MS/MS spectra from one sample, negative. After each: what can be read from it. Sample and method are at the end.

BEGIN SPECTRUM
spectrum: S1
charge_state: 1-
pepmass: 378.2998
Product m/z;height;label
96.960;22;
114.092;30;
116.071;921;C5H10NO2-
117.075;29;
334.238;22;
334.311;66;C22H40NO- (loss of CO2)
335.292;28;
378.300;999;precursor
END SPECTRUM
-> The ion is C23H40NO3-. Estimated probability 1.00. Retention time: 318 s. Energy setting: 30.

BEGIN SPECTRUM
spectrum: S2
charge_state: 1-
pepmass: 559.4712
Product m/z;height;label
91.979;27;
121.049;24;
279.232;999;C18H31O2-
280.236;105;
407.677;28;
END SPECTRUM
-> The ion is C36H63O4-. Estimated probability 0.98. Retention time: 313 s. Energy setting: 30.

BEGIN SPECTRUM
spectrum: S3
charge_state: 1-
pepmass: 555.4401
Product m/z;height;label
277.216;999;C18H29O2-
278.219;96;
295.227;51;C18H31O3-
555.439;47;precursor
END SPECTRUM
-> The ion is C36H59O4-. Likely class: Fatty Acyls. Estimated probability 0.95. Retention time: 317 s. Energy setting: 30.

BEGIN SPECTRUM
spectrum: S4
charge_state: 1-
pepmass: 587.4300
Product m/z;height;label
111.081;33;
171.102;41;C9H15O3-
181.123;23;
197.118;185;C11H17O3-
209.154;49;C13H21O2-
211.133;192;C12H19O3-
221.154;24;
223.170;52;C14H23O2-
233.154;38;
251.164;192;C15H23O3-
277.216;999;C18H29O2-
278.220;108;
291.196;163;C18H27O3-
309.206;723;C18H29O4-
310.210;75;
327.217;72;C18H31O5-
552.497;24;
587.430;381;precursor
END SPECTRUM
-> Ion formula probably C36H59O6-. Estimated probability 0.51. Retention time: 317 s. Energy setting: 30.

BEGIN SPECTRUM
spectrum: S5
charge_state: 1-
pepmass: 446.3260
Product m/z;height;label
91.055;40;C7H7-
108.021;19;
141.128;31;C9H17O-
147.045;101;C9H7O2-
152.011;24;
164.071;505;C9H10NO2-
165.075;28;
166.123;23;C10H16NO-
179.034;10;
229.123;14;
278.248;95;C18H32NO-
279.254;11;
280.263;62;C18H34NO-
296.258;28;C18H34NO2-
298.274;67;C18H36NO2-
325.180;19;
326.183;16;
338.304;12;
365.209;14;
366.214;15;
383.220;25;
384.225;27;
427.211;20;
428.215;19;
446.326;999;precursor
END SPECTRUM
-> The ion is C27H44NO4-. Likely class: Carboxylic acids and derivatives. Estimated probability 1.00. Retention time: 312 s. Energy setting: 30.

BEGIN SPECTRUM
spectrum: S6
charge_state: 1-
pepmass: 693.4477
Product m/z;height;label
78.959;366;O3P-
96.959;48;
96.969;64;H2O4P-
152.995;719;C3H6O5P-
277.216;929;C18H29O2-
278.220;179;
279.232;999;C18H31O2-
280.235;95;
413.208;272;C21H34O6P-
414.214;53;
415.224;227;C21H36O6P-
416.229;31;
431.219;101;C21H36O7P-
432.226;21;
433.234;99;C21H38O7P-
531.405;42;C33H55O5-
693.454;366;precursor
END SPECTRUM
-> [M-H]- of PA 18:2_18:3, C39H67O8P (rule-based lipid annotation). Retention time: 315 s. Energy setting: 30.

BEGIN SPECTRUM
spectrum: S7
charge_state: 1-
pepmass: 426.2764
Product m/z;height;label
130.087;487;C6H12NO2-
131.090;21;
279.232;21;
295.227;35;
390.300;999;C24H40NO3- (loss of HCl)
391.304;163;
END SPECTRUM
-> C24H41ClNO3-; most likely C24H41NO3 as [M+Cl]-. No structure assigned. Estimated probability 0.91. Retention time: 312 s. Energy setting: 30.

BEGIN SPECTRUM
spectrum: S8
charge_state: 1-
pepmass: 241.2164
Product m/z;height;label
197.190;999;C13H25O- (loss of C2H4O)
198.193;84;
225.185;28;
END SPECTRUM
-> C15H29O2-; most likely C15H30O2 as [M-H]-. No structure assigned. Estimated probability 0.99. Retention time: 315 s. Energy setting: 30.
Possible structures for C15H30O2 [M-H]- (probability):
- 3-hydroxypentadecan-2-one, CCCCCCCCCCCCC(O)C(C)=O (0.13)
- 2-hydroxypentadecan-4-one, CCCCCCCCCCCC(=O)CC(C)O (0.03)
- other (0.84)

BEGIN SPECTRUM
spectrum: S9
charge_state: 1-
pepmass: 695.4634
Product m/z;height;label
78.959;206;O3P-
96.969;36;
152.995;390;C3H6O5P-
277.216;66;C18H29O2-
278.220;34;
279.232;999;C18H31O2-
280.235;135;
281.247;40;
415.224;292;C21H36O6P-
416.227;43;
433.234;109;C21H38O7P-
695.465;250;precursor
END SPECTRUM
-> PA 18:2_18:2, C39H69O8P, [M-H]-; phosphatidic acid by its class-specific fragments. Retention time: 312 s. Energy setting: 30.

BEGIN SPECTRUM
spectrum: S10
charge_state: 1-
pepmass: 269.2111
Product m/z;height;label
62.964;6;
223.206;187;C15H27O- (loss of CH2O2)
224.209;18;
251.201;6;
269.211;999;precursor
END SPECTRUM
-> The ion is C16H29O3-. Estimated probability 1.00. Retention time: 312 s. Energy setting: 30.

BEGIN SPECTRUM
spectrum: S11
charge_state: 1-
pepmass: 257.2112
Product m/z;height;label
211.206;542;C14H27O- (loss of CH2O2)
212.209;54;
239.201;15;
257.211;999;precursor
END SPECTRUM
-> The ion is C15H29O3-. Estimated probability 1.00. Retention time: 312 s. Energy setting: 30.

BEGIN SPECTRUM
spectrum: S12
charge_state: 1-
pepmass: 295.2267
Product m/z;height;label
127.112;9;C8H15O-
141.128;73;C9H17O-
155.144;27;C10H19O-
193.195;16;
249.221;130;C17H29O- (loss of CH2O2)
250.225;16;
277.216;11;C18H29O2- (loss of H2O)
295.227;999;precursor
END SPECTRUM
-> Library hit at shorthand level: FA 18:2;O | C18H32O3 | [M-H]-. (fatty acid). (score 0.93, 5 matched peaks). Retention time: 311 s. Energy setting: 30.

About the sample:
Source: Medicago sativa (alfalfa silage)
Instrument: Thermo Orbitrap Exploris 120
Run details: material: alfalfa silage; method: negative mode; treatment: Lactiplantibacillus plantarum BX62 inoculation; sample source: BX62 Silage; chromatography: Reversed phase; Phenomenex Kinetex HILIC (50 x 2.1 mm, 2.6 μm); factor: BX62 inoculation
Study: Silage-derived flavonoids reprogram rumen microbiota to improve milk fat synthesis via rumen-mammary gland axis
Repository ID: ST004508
